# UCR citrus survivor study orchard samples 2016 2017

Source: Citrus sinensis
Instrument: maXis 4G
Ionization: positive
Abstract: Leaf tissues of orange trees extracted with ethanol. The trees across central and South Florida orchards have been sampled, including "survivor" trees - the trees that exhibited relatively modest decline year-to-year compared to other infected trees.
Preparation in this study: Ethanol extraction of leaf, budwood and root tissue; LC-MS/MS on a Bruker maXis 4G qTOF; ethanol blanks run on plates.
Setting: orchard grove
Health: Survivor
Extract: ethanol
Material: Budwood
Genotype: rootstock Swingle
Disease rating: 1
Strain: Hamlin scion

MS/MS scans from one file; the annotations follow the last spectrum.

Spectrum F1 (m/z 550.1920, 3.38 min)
msms = [(115.9634,110),(175.0400,144,"C10H7O3+"),(177.0572,48),(207.0662,999,"C11H11O4+"),(208.0697,132),(286.0504,74),(299.0901,56,"C17H15O5+"),(301.0725,386),(303.0787,48),(351.1090,58,"C17H19O8+"),(352.1137,73),(353.1729,62,"C22H25O4+"),(369.0901,64),(369.1202,200),(370.1149,86,"C16H20NO9+"),(459.2365,64),(481.9648,64),(526.9959,176)]
Spectrum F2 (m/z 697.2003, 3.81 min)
msms = [(85.0297,20),(333.0625,83,"C16H13O8+"),(343.0409,25),(361.0585,109,"C10H17O14+"),(376.0729,51),(391.1028,999,"C19H19O9+"),(392.1045,160),(393.1082,25),(697.2028,193,"C31H37O18+ (precursor)")]
Spectrum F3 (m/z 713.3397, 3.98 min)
msms = [(126.0568,25),(159.0930,86),(212.1406,26),(256.1435,49,"C15H18N3O+"),(284.1427,50),(337.1026,25),(355.1180,28),(381.1929,40),(398.2301,22),(403.2053,21),(491.2505,18),(528.2667,30),(588.2991,22),(642.3098,38),(685.3472,151,"C36H45N8O6+ (CO lost)"),(686.3500,74),(687.3502,19),(713.3399,999,"C37H45N8O7+ (precursor)")]
Spectrum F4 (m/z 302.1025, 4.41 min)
msms = [(167.0698,24,"C9H11O3+"),(170.0598,26,"C11H8NO+"),(198.0554,55,"C12H8NO2+"),(199.0585,30,"C9H11O5+"),(213.0720,27),(226.0500,85,"C13H8NO3+ (C3H8O2 lost)"),(240.0689,37),(241.0726,177),(242.0429,24,"C13H8NO4+ (C3H8O lost)"),(242.0730,40),(243.0495,35),(259.0946,82,"C15H15O4+ (HNCO lost)"),(269.0442,33),(269.0685,124),(272.0534,24,"C14H10NO5+ (C2H6 lost)"),(287.0783,190),(300.2776,26),(302.1018,999,"C16H16NO5+ (precursor)")]
Spectrum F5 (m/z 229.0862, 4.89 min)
msms = [(117.0675,35),(131.0521,54),(131.9732,26),(147.0445,28,"C9H7O2+ (C5H6O lost)"),(149.0520,29),(159.0468,45),(162.0089,39),(173.0685,26),(173.0950,23,"C12H13O+ (C2O2 lost)"),(175.0389,193,"C10H7O3+ (C4H6 lost)"),(185.0663,23),(187.0410,29),(199.0291,32),(201.0535,75,"C12H9O3+ (C2H4 lost)"),(211.0769,55,"C14H11O2+ (H2O lost)"),(213.0558,82,"C13H9O3+ (CH4 lost)"),(214.0198,23),(229.0858,999,"C14H13O3+ (precursor)")]
Spectrum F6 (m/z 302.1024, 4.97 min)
msms = [(198.0539,15,"C12H8NO2+"),(202.0490,12),(212.0663,13),(239.0595,18),(243.0575,12),(244.0605,46,"C13H10NO4+ (C3H6O lost)"),(258.0762,26,"C14H12NO4+ (C2H4O lost)"),(259.0861,13),(268.0604,26,"C15H10NO4+ (CH6O lost)"),(269.0689,88),(270.0370,55),(270.0761,28,"C15H12NO4+ (CH4O lost)"),(272.0551,374,"C14H10NO5+ (C2H6 lost)"),(273.0612,26),(286.0691,23,"C15H12NO5+ (CH4 lost)"),(287.0764,127),(288.0877,18,"C15H14NO5+ (CH2 lost)"),(302.1021,999,"C16H16NO5+ (precursor)")]
Spectrum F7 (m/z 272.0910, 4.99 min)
msms = [(85.0998,50),(172.0733,33),(186.0542,68,"C11H8NO2+ (C4H6O2 lost)"),(192.0232,30),(201.0770,68),(212.0589,38),(214.0485,68,"C12H8NO3+ (C3H6O lost)"),(217.1260,41),(225.0338,57),(228.0707,65),(229.0726,53),(229.9997,35),(246.0031,35),(256.0585,33,"C14H10NO4+ (CH4 lost)"),(257.0684,783),(258.0750,60,"C14H12NO4+ (CH2 lost)"),(266.9153,35),(272.0924,999,"C15H14NO4+ (precursor)")]
Spectrum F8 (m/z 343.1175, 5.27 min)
msms = [(133.0648,17,"C9H9O+"),(253.0853,24,"C16H13O3+ (C3H6O3 lost)"),(267.0662,18,"C16H11O4+ (C3H8O2 lost)"),(281.0803,39,"C17H13O4+ (C2H6O2 lost)"),(282.0889,118),(283.0878,24),(285.0756,73,"C16H13O5+ (C3H6O lost)"),(297.0730,36,"C17H13O5+ (C2H6O lost)"),(299.0909,96,"C17H15O5+ (C2H4O lost)"),(309.0751,30,"C18H13O5+ (CH6O lost)"),(310.0830,53),(311.0929,31,"C18H15O5+ (CH4O lost)"),(313.0700,290,"C17H13O6+ (C2H6 lost)"),(314.0741,32),(327.0883,75,"C18H15O6+ (CH4 lost)"),(328.0935,72),(329.0990,21),(343.1175,999,"C19H19O6+ (precursor)")]
Spectrum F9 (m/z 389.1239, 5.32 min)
msms = [(273.0411,20,"C14H9O6+"),(285.0792,20),(288.0638,40),(301.0363,26,"C15H9O7+ (C5H12O lost)"),(313.0695,99,"C17H13O6+ (C3H8O2 lost)"),(327.0844,40,"C18H15O6+ (C2H6O2 lost)"),(328.0919,30),(331.0807,240,"C17H15O7+ (C3H6O lost)"),(332.0831,25),(341.0643,28,"C18H13O7+ (C2H8O lost)"),(355.0920,23),(356.0890,134),(357.0959,23),(359.0766,49,"C18H15O8+ (C2H6 lost)"),(373.0928,38,"C19H17O8+ (CH4 lost)"),(373.1823,18),(374.0974,129),(389.1231,999,"C20H21O8+ (precursor)")]
Spectrum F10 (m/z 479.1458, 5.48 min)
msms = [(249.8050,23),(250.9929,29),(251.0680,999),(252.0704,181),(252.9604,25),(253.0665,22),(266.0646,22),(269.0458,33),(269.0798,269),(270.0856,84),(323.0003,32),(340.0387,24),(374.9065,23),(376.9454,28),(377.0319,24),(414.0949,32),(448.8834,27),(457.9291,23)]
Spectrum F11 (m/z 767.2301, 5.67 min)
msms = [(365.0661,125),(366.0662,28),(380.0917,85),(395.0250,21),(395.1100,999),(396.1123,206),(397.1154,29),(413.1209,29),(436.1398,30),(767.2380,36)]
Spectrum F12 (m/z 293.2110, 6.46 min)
msms = [(91.0551,71,"C7H7+"),(105.0716,58),(119.0869,57),(123.0811,107,"C8H11O+"),(149.0927,61),(151.1119,98,"C10H15O+"),(159.1200,46),(171.1154,57),(172.0706,46),(197.1322,56,"C15H17+ (C3H12O3 lost)"),(219.1403,47),(247.2011,50),(251.0681,102),(257.1962,69),(258.1912,50),(275.2008,999,"C18H27O2+ (H2O lost)"),(276.2010,162),(293.2121,942,"C18H29O3+ (precursor)")]
Spectrum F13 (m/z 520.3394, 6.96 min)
msms = [(86.0945,31),(104.1066,340,"C5H14NO+"),(125.0022,24),(184.0730,999,"C5H15NO4P+"),(185.0754,21),(337.2762,30),(520.3376,822,"C26H51NO7P+ (precursor)")]
Spectrum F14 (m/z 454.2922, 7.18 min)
msms = [(176.9943,38),(198.0530,50),(280.9024,29),(282.2819,61),(313.2760,999,"C19H37O3+"),(313.3594,47),(314.2774,207),(315.9955,33),(351.1732,33),(361.9414,30),(369.0879,55),(393.2437,87),(394.2564,34),(414.9768,43),(436.2816,376,"C21H43NO6P+ (H2O lost)"),(437.2890,35),(451.6761,33),(454.2932,937,"C21H45NO7P+ (precursor)")]
Spectrum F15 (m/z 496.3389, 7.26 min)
msms = [(103.9344,28),(104.0689,27),(104.1064,208,"C5H14NO+"),(105.1143,24),(125.0006,46,"C2H6O4P+"),(161.8590,24),(184.0180,26),(184.0742,772),(185.0783,136),(210.1266,30),(237.0809,27),(259.1200,32),(313.2805,52),(327.1969,31),(361.6714,25),(417.2404,26),(478.3214,25),(496.3408,999,"C24H51NO7P+ (precursor)")]
Spectrum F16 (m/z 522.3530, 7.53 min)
msms = [(86.0932,35),(104.1072,146,"C5H14NO+"),(125.0008,65,"C2H6O4P+"),(165.0040,25),(181.0344,33),(184.0733,441,"C5H15NO4P+"),(194.9471,27),(281.0843,32),(333.0433,31),(339.2892,34,"C21H39O3+"),(342.8992,28),(343.9236,46),(494.1637,27),(498.4993,26),(501.2068,32),(504.3388,58),(519.7090,27),(522.3550,999,"C26H53NO7P+ (precursor)")]
Spectrum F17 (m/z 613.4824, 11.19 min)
msms = [(95.0861,19,"C7H11+"),(121.1017,19,"C9H13+"),(133.1010,25,"C10H13+"),(135.1183,19),(161.1332,20,"C12H17+"),(185.1302,18),(187.1516,17),(243.2105,22,"C18H27+"),(259.2055,34,"C18H27O+"),(261.2214,58,"C18H29O+"),(333.2468,42),(335.2575,167,"C21H35O3+"),(336.2627,49),(337.2735,50,"C21H37O3+"),(521.4376,22,"C36H57O2+ (C3H8O3 lost)"),(595.4681,71,"C39H63O4+ (H2O lost)"),(596.4674,33),(613.4821,999,"C39H65O5+ (precursor)")]
Spectrum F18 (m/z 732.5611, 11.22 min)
msms = [(245.2314,43),(262.2532,164,"C18H32N+"),(263.2487,61),(264.2411,46),(272.2601,91,"C16H34NO2+"),(280.2101,35),(280.2626,356,"C18H34NO+"),(298.2747,153,"C18H36NO2+"),(299.2780,46),(316.2833,48,"C18H38NO3+"),(516.4838,40),(534.4860,64,"C34H64NO3+"),(552.4966,485,"C34H66NO4+"),(553.5034,135),(554.5034,55),(570.5119,999,"C34H68NO5+"),(571.5152,301),(572.5099,76)]
Spectrum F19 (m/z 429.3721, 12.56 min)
msms = [(137.0981,33),(149.0985,54),(163.1104,58,"C11H15O+"),(165.0912,466,"C10H13O2+"),(175.1116,89,"C12H15O+"),(177.1238,32),(179.1041,27),(185.0968,30,"C13H13O+"),(187.1086,31),(191.1080,84,"C12H15O2+"),(200.1223,46),(205.1250,57),(219.1436,53),(233.1536,55,"C15H21O2+"),(284.8149,27),(373.3173,33),(427.2999,52),(429.3725,999,"C29H49O2+ (precursor)")]
Spectrum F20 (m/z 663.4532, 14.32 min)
msms = [(158.9630,40),(226.9496,52),(326.8738,60),(327.0780,150),(362.9312,38),(383.1390,338,"C22H24O4P+"),(384.1452,69),(439.2020,227,"C26H32O4P+"),(440.2069,80),(495.2673,617,"C30H40O4P+"),(496.2670,151),(551.2811,45),(551.3295,438,"C34H48O4P+"),(552.3201,134),(607.3926,341,"C38H56O4P+ (C4H8 lost)"),(608.3907,138),(609.3949,34),(663.4563,999,"C42H64O4P+ (precursor)")]

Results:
F1 (550.1920): Ion formula C26H32NO12+; adduct and structure open. Confidence 0.99.
F2 (697.2003): C31H37O18+; most likely C31H36O18 as [M+H]+. No structure assigned.
Candidates for C31H36O18 [M+H]+, with the chance of each: COc1cc(-c2oc3c(OC)c(O)c(OC)c(OC)c3c(=O)c2OC2OC(COC(=O)CC(C)(O)CC(=O)O)C(O)C(O)C2O)ccc1O, p=0.26 | none of these, p=0.74
F3 (713.3397): C37H45N8O7+; most likely C37H44N8O7 as [M+H]+. No structure assigned. Class: Carboxylic acids and derivatives. Confidence 0.94.
Candidates for C37H44N8O7 [M+H]+, with the chance of each: CC1NC(=O)CNC(=O)CNC(=O)C(Cc2ccccc2)NC(=O)C(Cc2c[nH]c3ccccc23)NC(=O)C2CCCN2C(=O)C2CCCN2C1=O (in silico), p=0.21 | none of these, p=0.79
F4 (302.1025): C16H16NO5+; most likely C16H15NO5 as [M+H]+. No structure assigned. Class: Quinolines and derivatives. Confidence 1.00.
F5 (229.0862): Ion formula C14H13O3+; adduct and structure open. Class: Coumarins and derivatives. Confidence 1.00.
Candidates, with the chance of each: Marmesin, CC(C)(O)C1Cc2cc3ccc(=O)oc3cc2O1 as [M+H-H2O]+, p=0.10 | 2-prop-1-en-2-yl-2,3-dihydrofuro[2,3-g]chromen-6-one, C=C(C)C1Cc2cc3oc(=O)ccc3cc2O1 as [M+H]+, p=0.07 | none of these, p=0.83
F6 (302.1024): C16H16NO5+; most likely C16H15NO5 as [M+H]+. No structure assigned. Class: Quinolines and derivatives. Confidence 0.97.
Candidates for C16H15NO5 [M+H]+, with the chance of each: Citrusinine I, COc1cc(O)c2c(=O)c3cccc(O)c3n(C)c2c1OC, p=0.30 | 1,5-dihydroxy-2,3-dimethoxy-10-methyl-9-acridone, COc1cc2c(c(O)c1OC)c(=O)c1cccc(O)c1n2C, p=0.06 | none of these, p=0.64
F7 (272.0910): C15H14NO4+; most likely C15H13NO4 as [M+H]+. No structure assigned. Confidence 0.93.
Candidates for C15H13NO4 [M+H]+, with the chance of each: 6,8-dimethoxy-3-methyl-9H-carbazole-1,4-dione, COc1cc(OC)c2[nH]c3c(c2c1)C(=O)C(C)=CC3=O, p=0.10 | 5,7-dimethoxy-3-methyl-9H-carbazole-1,4-dione, COc1cc(OC)c2c3c([nH]c2c1)C(=O)C=C(C)C3=O, p=0.07 | 3,6-dimethoxy-2-methyl-9H-carbazole-1,4-dione, COC1=C(C)C(=O)c2[nH]c3ccc(OC)cc3c2C1=O, p=0.04 | 8-hydroxy-3,7-dimethoxy-4-methylindeno[1,2-b]pyridin-5-one, COc1cc2c(cc1O)-c1ncc(OC)c(C)c1C2=O, p=0.03 | none of these, p=0.76
F8 (343.1175): C19H18O6, seen as [M+H]+. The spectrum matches Scutellarein tetramethyl ether, COc1ccc(-c2cc(=O)c3c(OC)c(OC)c(OC)cc3o2)cc1 (MSI level 2).
F9 (389.1239): [M+H]+ of C20H20O8. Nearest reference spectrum Artemetin, o1c(-c2ccc(OC)c(OC)c2)c(OC)c(=O)c2c(O)c(OC)c(OC)cc12; the fit is partial, so an isomer is as likely.
F10 (479.1458): Ion formula C28H24NaO6+; adduct and structure open. Confidence 0.99.
F11 (767.2301): Ion formula C40H40NaO14+; adduct and structure open. Class: Flavonoids.
F12 (293.2110): Ion formula C18H29O3+; adduct and structure open.
F13 (520.3394): Fragments are those of a lysophosphatidylcholine. Mass fits LPC 18:2, C26H50NO7P, as [M+H]+.
F14 (454.2922): Lipid: LPE 16:0 (C21H44NO7P, [M+H]+).
F15 (496.3389): LPC 16:0, C24H50NO7P, [M+H]+; lysophosphatidylcholine by its class-specific fragments.
F16 (522.3530): LPC 18:1, C26H52NO7P, [M+H]+; lysophosphatidylcholine by its class-specific fragments. Double-bond position and branching are not determined.
F17 (613.4824): C39H65O5+; most likely C39H64O5 as [M+H]+. No structure assigned. Class: Glycerolipids. Confidence 0.95.
F18 (732.5611): C40H78NO10+; most likely C40H77NO10 as [M+H]+. No structure assigned. Class: Sphingolipids. Confidence 0.96.
F19 (429.3721): Ion formula C29H49O2+; adduct and structure open.
F20 (663.4532): Tentative: Tris(2,4-di-tert-butylphenyl)phosphate (C42H63O4P, [M+H]+), CC(C)(C)c1ccc(OP(=O)(Oc2ccc(C(C)(C)C)cc2C(C)(C)C)Oc2ccc(C(C)(C)C)cc2C(C)(C)C)c(C(C)(C)C)c1, or a close isomer.
